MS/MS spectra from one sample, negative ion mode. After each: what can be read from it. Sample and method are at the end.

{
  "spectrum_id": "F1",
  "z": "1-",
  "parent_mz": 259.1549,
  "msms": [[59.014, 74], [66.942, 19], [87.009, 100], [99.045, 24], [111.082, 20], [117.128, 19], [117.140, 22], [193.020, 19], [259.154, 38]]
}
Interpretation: The ion is C13H23O5-. Observed at 1.4 min. CE 30.
Peak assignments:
m/z 259.154 C13H23O5- (precursor)
m/z 117.128 C7H17O- (loss of C6H6O4)
m/z 111.082 C7H11O- (loss of C6H12O4)
m/z 99.045 C5H7O2- (loss of C8H16O3)
m/z 87.009 C3H3O3- (loss of C10H20O2)
m/z 59.014 C2H3O2-

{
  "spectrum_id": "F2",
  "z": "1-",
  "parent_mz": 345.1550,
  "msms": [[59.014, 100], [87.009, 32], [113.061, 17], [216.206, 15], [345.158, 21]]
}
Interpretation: The ion is C16H25O8-. Observed at 1.4 min. CE 30.
Peak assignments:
m/z 345.158 C16H25O8- (precursor)
m/z 113.061 C6H9O2-
m/z 87.009 C3H3O3-
m/z 59.014 C2H3O2-

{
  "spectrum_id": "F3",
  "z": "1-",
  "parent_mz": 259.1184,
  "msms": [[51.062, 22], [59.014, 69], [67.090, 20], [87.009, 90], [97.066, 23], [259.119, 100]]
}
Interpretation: The ion is C12H19O6-. Observed at 1.4 min. CE 30.
Peak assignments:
m/z 259.119 C12H19O6- (precursor)
m/z 97.066 C6H9O- (loss of C6H10O5)
m/z 87.009 C3H3O3- (loss of C9H16O3)
m/z 59.014 C2H3O2-

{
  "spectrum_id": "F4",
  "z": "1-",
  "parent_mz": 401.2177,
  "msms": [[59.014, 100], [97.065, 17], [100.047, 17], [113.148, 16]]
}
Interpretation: The ion is C20H33O8-. Observed at 1.5 min. CE 30.
Peak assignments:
m/z 97.065 C6H9O-
m/z 59.014 C2H3O2-

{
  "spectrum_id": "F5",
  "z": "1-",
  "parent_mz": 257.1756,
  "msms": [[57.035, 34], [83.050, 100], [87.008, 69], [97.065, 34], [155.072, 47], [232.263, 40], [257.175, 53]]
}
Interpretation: The ion is C14H25O4-. Observed at 1.5 min. CE 30.
Peak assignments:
m/z 257.175 C14H25O4- (precursor)
m/z 155.072 C8H11O3- (loss of C6H14O)
m/z 97.065 C6H9O- (loss of C8H16O3)
m/z 87.008 C3H3O3- (loss of C11H22O)
m/z 83.050 C5H7O- (loss of C9H18O3)
m/z 57.035 C3H5O-

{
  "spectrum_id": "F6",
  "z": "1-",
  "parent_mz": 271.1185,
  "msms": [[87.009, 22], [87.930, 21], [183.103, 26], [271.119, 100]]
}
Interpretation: The ion is C13H19O6-. Observed at 1.5 min. CE 30.
Peak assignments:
m/z 271.119 C13H19O6- (precursor)
m/z 183.103 C10H15O3- (loss of C3H4O3)
m/z 87.009 C3H3O3- (loss of C10H16O3)

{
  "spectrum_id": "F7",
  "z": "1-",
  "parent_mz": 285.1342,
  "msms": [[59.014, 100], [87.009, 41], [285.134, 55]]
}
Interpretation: The ion is C14H21O6-. Observed at 1.5 min. CE 30.
Peak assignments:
m/z 285.134 C14H21O6- (precursor)
m/z 87.009 C3H3O3- (loss of C11H18O3)
m/z 59.014 C2H3O2-

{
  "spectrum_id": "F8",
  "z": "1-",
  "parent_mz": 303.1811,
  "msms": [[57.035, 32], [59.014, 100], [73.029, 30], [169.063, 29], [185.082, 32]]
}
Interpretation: The ion is C15H27O6-. Observed at 1.4 min. CE 30.
Peak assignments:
m/z 185.082 C9H13O4- (loss of C6H14O2)
m/z 73.029 C3H5O2-
m/z 59.014 C2H3O2-
m/z 57.035 C3H5O-

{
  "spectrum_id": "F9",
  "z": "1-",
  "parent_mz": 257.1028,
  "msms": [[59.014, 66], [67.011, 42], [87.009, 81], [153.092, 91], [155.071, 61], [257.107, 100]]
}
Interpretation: The ion is C12H17O6-. Observed at 1.4 min. CE 30.
Peak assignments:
m/z 155.071 C8H11O3- (loss of C4H6O3)
m/z 153.092 C9H13O2- (loss of C3H4O4)
m/z 87.009 C3H3O3- (loss of C9H14O3)
m/z 59.014 C2H3O2- (loss of C10H14O4)

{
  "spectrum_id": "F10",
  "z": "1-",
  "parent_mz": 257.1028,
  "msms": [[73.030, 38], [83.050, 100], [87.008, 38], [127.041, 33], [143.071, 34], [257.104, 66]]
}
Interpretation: The ion is C12H17O6-. Observed at 1.6 min. CE 30.
Peak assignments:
m/z 257.104 C12H17O6- (precursor)
m/z 143.071 C7H11O3- (loss of C5H6O3)
m/z 127.041 C6H7O3- (loss of C6H10O3)
m/z 87.008 C3H3O3- (loss of C9H14O3)
m/z 83.050 C5H7O- (loss of C7H10O5)
m/z 73.030 C3H5O2- (loss of C9H12O4)

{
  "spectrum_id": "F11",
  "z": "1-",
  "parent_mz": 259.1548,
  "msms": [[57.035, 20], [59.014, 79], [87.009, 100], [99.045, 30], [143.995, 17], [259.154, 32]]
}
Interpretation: The ion is C13H23O5-. Observed at 1.5 min. CE 30.
Peak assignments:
m/z 259.154 C13H23O5- (precursor)
m/z 99.045 C5H7O2- (loss of C8H16O3)
m/z 87.009 C3H3O3- (loss of C10H20O2)
m/z 59.014 C2H3O2-
m/z 57.035 C3H5O-

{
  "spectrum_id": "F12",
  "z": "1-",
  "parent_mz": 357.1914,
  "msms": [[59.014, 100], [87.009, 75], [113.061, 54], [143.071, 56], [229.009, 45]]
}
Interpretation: The ion is C18H29O7-. Observed at 1.6 min. CE 30.
Peak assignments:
m/z 143.071 C7H11O3-
m/z 113.061 C6H9O2-
m/z 87.009 C3H3O3-
m/z 59.014 C2H3O2-

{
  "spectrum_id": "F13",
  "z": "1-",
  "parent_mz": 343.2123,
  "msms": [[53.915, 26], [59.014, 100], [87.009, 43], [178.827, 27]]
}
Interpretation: The ion is C18H31O6-. Observed at 1.5 min. CE 30.
Peak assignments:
m/z 87.009 C3H3O3-
m/z 59.014 C2H3O2-

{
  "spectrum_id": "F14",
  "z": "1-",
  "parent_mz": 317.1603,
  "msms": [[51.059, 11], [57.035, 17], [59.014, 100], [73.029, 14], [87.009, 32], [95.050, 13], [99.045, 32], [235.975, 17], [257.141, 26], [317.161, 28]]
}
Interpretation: The ion is C15H25O7-. Observed at 1.4 min. CE 30.
Peak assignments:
m/z 317.161 C15H25O7- (precursor)
m/z 99.045 C5H7O2-
m/z 95.050 C6H7O-
m/z 87.009 C3H3O3-
m/z 73.029 C3H5O2-
m/z 59.014 C2H3O2-
m/z 57.035 C3H5O-

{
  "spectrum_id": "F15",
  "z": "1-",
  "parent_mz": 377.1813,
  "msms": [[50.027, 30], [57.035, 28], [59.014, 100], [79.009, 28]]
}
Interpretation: The ion is C17H29O9-. Observed at 1.4 min. CE 30.
Peak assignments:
m/z 59.014 C2H3O2-
m/z 57.035 C3H5O-

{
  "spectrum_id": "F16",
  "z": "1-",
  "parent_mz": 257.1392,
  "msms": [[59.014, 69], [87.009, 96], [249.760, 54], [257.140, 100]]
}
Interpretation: The ion is C13H21O5-. Observed at 1.4 min. CE 30.
Peak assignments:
m/z 257.140 C13H21O5- (precursor)
m/z 87.009 C3H3O3- (loss of C10H18O2)
m/z 59.014 C2H3O2- (loss of C11H18O3)

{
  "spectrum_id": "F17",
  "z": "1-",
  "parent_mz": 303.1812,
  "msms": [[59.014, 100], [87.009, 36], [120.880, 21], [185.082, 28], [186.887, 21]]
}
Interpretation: The ion is C15H27O6-. Observed at 1.6 min. CE 30.
Peak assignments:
m/z 185.082 C9H13O4- (loss of C6H14O2)
m/z 87.009 C3H3O3-
m/z 59.014 C2H3O2-

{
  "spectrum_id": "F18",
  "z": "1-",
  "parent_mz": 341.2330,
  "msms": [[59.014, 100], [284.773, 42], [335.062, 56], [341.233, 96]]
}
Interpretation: The ion is C19H33O5-. Observed at 1.4 min. CE 30.
Peak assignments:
m/z 341.233 C19H33O5- (precursor)
m/z 59.014 C2H3O2-

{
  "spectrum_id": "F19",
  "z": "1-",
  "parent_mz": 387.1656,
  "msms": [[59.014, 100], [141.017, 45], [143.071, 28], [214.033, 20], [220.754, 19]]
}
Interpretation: The ion is C18H27O9-. Observed at 1.5 min. CE 30.
Peak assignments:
m/z 143.071 C7H11O3-
m/z 59.014 C2H3O2-

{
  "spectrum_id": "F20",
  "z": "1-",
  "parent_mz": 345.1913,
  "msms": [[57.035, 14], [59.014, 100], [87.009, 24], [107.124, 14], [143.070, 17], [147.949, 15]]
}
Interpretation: The ion is C17H29O7-. Observed at 1.4 min. CE 30.
Peak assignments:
m/z 87.009 C3H3O3-
m/z 59.014 C2H3O2-
m/z 57.035 C3H5O-

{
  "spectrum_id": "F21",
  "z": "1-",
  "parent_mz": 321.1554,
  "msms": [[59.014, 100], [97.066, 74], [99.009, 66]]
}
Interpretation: The ion is C14H25O8-. Observed at 1.3 min. CE 30.
Peak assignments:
m/z 99.009 C4H3O3-
m/z 97.066 C6H9O-
m/z 59.014 C2H3O2-

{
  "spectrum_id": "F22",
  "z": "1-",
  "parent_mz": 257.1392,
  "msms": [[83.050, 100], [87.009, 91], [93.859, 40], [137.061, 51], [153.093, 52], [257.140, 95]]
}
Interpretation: The ion is C13H21O5-. Observed at 1.6 min. CE 30.
Peak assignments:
m/z 257.140 C13H21O5- (precursor)
m/z 153.093 C9H13O2- (loss of C4H8O3)
m/z 137.061 C8H9O2- (loss of C5H12O3)
m/z 87.009 C3H3O3- (loss of C10H18O2)
m/z 83.050 C5H7O- (loss of C8H14O4)

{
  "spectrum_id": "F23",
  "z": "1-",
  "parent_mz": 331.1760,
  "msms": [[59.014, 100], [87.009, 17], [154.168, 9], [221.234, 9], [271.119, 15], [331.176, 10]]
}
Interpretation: The ion is C16H27O7-. Observed at 1.5 min. CE 30.
Peak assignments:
m/z 331.176 C16H27O7- (precursor)
m/z 271.119 C13H19O6- (loss of C3H8O)
m/z 87.009 C3H3O3-
m/z 59.014 C2H3O2-

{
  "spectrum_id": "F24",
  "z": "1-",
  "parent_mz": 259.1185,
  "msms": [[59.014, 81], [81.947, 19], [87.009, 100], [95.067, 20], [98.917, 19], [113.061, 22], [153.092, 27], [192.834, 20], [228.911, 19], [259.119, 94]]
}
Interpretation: The ion is C12H19O6-. Observed at 1.5 min. CE 30.
Peak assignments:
m/z 259.119 C12H19O6- (precursor)
m/z 153.092 C9H13O2- (loss of C3H6O4)
m/z 113.061 C6H9O2- (loss of C6H10O4)
m/z 87.009 C3H3O3- (loss of C9H16O3)
m/z 59.014 C2H3O2-

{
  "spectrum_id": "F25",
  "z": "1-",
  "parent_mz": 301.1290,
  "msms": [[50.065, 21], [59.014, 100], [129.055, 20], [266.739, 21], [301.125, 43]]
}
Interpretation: The ion is C14H21O7-. Observed at 1.5 min. CE 30.
Peak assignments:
m/z 129.055 C6H9O3- (loss of C8H12O4)
m/z 59.014 C2H3O2-

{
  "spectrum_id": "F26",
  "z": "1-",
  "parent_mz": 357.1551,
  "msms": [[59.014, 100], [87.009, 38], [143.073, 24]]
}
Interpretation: The ion is C17H25O8-. Observed at 1.4 min. CE 30.
Peak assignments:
m/z 87.009 C3H3O3-
m/z 59.014 C2H3O2-

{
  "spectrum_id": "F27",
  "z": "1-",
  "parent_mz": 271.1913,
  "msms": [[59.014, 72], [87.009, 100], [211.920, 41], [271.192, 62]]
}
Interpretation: The ion is C15H27O4-. Observed at 1.5 min. CE 30.
Peak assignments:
m/z 271.192 C15H27O4- (precursor)
m/z 87.009 C3H3O3- (loss of C12H24O)
m/z 59.014 C2H3O2-

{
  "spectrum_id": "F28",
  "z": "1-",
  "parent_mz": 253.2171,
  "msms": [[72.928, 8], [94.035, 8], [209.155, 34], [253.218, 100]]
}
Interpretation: The ion is C16H29O2-. Possibly formed in the source. Observed at 1.5 min. CE 30.
Peak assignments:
m/z 253.218 C16H29O2- (precursor)
m/z 209.155 C13H21O2- (loss of C3H8)

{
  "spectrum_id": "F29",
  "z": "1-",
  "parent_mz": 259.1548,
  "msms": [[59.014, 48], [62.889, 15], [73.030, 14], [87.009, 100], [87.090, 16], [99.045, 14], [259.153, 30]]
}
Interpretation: The ion is C13H23O5-. Observed at 1.6 min. CE 30.
Peak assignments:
m/z 259.153 C13H23O5- (precursor)
m/z 99.045 C5H7O2- (loss of C8H16O3)
m/z 87.009 C3H3O3- (loss of C10H20O2)
m/z 73.030 C3H5O2- (loss of C10H18O3)
m/z 59.014 C2H3O2-

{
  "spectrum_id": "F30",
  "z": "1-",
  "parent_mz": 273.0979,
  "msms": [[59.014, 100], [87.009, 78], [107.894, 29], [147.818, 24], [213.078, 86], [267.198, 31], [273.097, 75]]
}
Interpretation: The ion is C12H17O7-. Observed at 1.3 min. CE 30.
Peak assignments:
m/z 273.097 C12H17O7- (precursor)
m/z 213.078 C10H13O5- (loss of C2H4O2)
m/z 87.009 C3H3O3- (loss of C9H14O4)
m/z 59.014 C2H3O2-

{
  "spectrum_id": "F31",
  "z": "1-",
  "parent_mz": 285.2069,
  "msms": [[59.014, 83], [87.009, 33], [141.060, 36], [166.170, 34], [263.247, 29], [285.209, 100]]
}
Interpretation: The ion is C16H29O4-. Observed at 1.4 min. CE 30.
Peak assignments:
m/z 285.209 C16H29O4- (precursor)
m/z 87.009 C3H3O3- (loss of C13H26O)
m/z 59.014 C2H3O2-

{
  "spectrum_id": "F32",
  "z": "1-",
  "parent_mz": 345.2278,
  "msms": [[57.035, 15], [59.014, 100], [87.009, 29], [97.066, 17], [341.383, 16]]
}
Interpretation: The ion is C18H33O6-. Observed at 1.6 min. CE 30.
Peak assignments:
m/z 97.066 C6H9O-
m/z 87.009 C3H3O3-
m/z 59.014 C2H3O2-
m/z 57.035 C3H5O-

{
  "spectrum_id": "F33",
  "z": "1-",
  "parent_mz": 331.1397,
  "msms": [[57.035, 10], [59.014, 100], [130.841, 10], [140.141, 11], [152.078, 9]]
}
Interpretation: The ion is C15H23O8-. Observed at 1.5 min. CE 30.
Peak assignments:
m/z 59.014 C2H3O2-
m/z 57.035 C3H5O-

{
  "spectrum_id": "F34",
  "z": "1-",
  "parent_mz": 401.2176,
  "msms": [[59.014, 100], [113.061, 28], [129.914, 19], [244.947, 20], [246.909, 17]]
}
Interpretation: The ion is C20H33O8-. Observed at 1.4 min. CE 30.
Peak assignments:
m/z 113.061 C6H9O2-
m/z 59.014 C2H3O2-

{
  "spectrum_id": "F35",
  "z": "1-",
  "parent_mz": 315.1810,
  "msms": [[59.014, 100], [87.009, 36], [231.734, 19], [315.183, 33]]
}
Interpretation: The ion is C16H27O6-. Observed at 1.3 min. CE 30.
Peak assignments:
m/z 315.183 C16H27O6- (precursor)
m/z 87.009 C3H3O3-
m/z 59.014 C2H3O2-

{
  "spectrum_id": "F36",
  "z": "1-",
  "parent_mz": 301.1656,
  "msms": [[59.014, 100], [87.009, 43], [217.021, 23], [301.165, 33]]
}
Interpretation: The ion is C15H25O6-. Observed at 1.5 min. CE 30.
Peak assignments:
m/z 301.165 C15H25O6- (precursor)
m/z 87.009 C3H3O3-
m/z 59.014 C2H3O2-

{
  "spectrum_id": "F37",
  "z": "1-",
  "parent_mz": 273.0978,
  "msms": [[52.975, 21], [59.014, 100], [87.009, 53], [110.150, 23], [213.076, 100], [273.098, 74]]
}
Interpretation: The ion is C12H17O7-. Observed at 1.5 min. CE 30.
Peak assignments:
m/z 273.098 C12H17O7- (precursor)
m/z 213.076 C10H13O5- (loss of C2H4O2)
m/z 87.009 C3H3O3- (loss of C9H14O4)
m/z 59.014 C2H3O2-

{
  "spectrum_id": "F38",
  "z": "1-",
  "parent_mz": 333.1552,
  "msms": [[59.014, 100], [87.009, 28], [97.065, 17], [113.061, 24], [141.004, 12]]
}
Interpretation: The ion is C15H25O8-. Observed at 1.3 min. CE 30.
Peak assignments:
m/z 141.004 C2H5O7- (loss of C13H20O)
m/z 113.061 C6H9O2-
m/z 97.065 C6H9O-
m/z 87.009 C3H3O3-
m/z 59.014 C2H3O2-

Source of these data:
Acquired on: Thermo Orbitrap ID-X Tribrid
Preparation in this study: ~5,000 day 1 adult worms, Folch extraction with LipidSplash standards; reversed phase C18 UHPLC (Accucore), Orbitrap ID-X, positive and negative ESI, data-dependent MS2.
Method: negative mode lipidomics, C18
Run type: pooled QC
Sample: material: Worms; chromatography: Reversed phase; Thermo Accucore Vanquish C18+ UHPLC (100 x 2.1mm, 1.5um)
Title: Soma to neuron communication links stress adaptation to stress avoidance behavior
